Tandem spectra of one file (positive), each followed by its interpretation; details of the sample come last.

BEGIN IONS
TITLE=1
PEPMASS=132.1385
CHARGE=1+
132.1384 999 precursor
115.1357 64
114.1281 69 C7H16N+ loss of H2O
114.0918 21
100.1126 38 C6H14N+ loss of CH4O
90.0919 294 C4H12NO+ loss of C3H6
86.0971 712 C5H12N+ loss of C2H6O
72.0816 185 C4H10N+ loss of C3H8O
58.0660 46 C3H8N+ loss of C4H10O
END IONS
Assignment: C7H18NO+; most likely C7H17NO as [M+H]+. No structure assigned. Likely class: Organonitrogen compounds. (p = 0.79). RT 291 s.
Possible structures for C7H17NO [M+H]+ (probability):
- N-methyl-N-propylpropan-1-amine oxide, CCC[N+](C)([O-])CCC (in silico), p=0.13
- none of these, p=0.87

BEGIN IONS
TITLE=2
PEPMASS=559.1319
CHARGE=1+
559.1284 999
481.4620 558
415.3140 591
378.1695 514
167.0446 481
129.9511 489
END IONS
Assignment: Not annotated. RT 292 s.

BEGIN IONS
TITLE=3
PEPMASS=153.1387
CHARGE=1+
153.1387 999 precursor
124.0999 24
108.0811 27 C7H10N+ loss of C2H7N
83.0610 19 C4H7N2+ loss of C5H10
72.0816 18 C4H10N+ loss of C5H7N
65.0437 13
END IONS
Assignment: The ion is C9H17N2+. (p = 0.96). RT 294 s.

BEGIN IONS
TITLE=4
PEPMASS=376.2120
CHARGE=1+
376.2118 533 precursor
307.8372 331
209.1175 844 C12H17O3+
191.1072 700 C12H15O2+
135.0806 999 C9H11O+
91.9817 313
END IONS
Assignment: The ion is C21H30NO5+. Likely class: Benzene and substituted derivatives. (p = 0.99). RT 298 s.

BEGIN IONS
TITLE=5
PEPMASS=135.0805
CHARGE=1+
135.0805 999 precursor
107.0496 640 C7H7O+ loss of C2H4
95.0497 106 C6H7O+ loss of C3H4
93.0374 204
78.0139 49
END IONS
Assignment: The ion is C9H11O+. May be an in-source fragment. (p = 1.00). RT 284 s.

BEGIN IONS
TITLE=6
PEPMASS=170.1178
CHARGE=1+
170.1175 999 precursor
152.1069 124 C9H14NO+ loss of H2O
127.1530 59
126.0914 387 C7H12NO+ loss of C2H4O
109.0651 93 C7H9O+ loss of C2H7NO
100.9183 55
95.0497 86 C6H7O+ loss of C3H9NO
67.8862 55
END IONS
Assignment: The ion is C9H16NO2+. (p = 0.99). RT 289 s.

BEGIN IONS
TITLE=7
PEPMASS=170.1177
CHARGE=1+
170.1174 999 precursor
152.1071 148 C9H14NO+ loss of H2O
126.0916 495 C7H12NO+ loss of C2H4O
117.0191 33
109.1016 51 C8H13+ loss of CH3NO2
109.0652 63 C7H9O+ loss of C2H7NO
95.0496 85 C6H7O+ loss of C3H9NO
69.0706 35 C5H9+
67.0550 55 C5H7+
53.9390 32
END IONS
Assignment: The ion is C9H16NO2+. (p = 0.99). RT 298 s.

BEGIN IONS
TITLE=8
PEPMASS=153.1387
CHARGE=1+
153.1386 999 precursor
124.0998 47
109.0767 11 C6H9N2+ loss of C3H8
83.0609 16 C4H7N2+ loss of C5H10
80.8730 11
75.0399 11
71.0865 10 C5H11+ loss of C4H6N2
59.0613 13 C2H7N2+ loss of C7H10
END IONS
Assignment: Best ion formula, uncertain: C9H17N2+. (p = 0.87). RT 285 s.

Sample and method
Sample origin: Homo sapiens
Mass spectrometer: Thermo Scientific Q Exactive Orbitrap
Clinical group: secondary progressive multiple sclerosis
Time: 1 month after transplantation
Treatment: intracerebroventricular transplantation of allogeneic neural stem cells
Material: cerebrospinal fluid
Method: lipidomics positive mode
Run details: time group: FU1
Title: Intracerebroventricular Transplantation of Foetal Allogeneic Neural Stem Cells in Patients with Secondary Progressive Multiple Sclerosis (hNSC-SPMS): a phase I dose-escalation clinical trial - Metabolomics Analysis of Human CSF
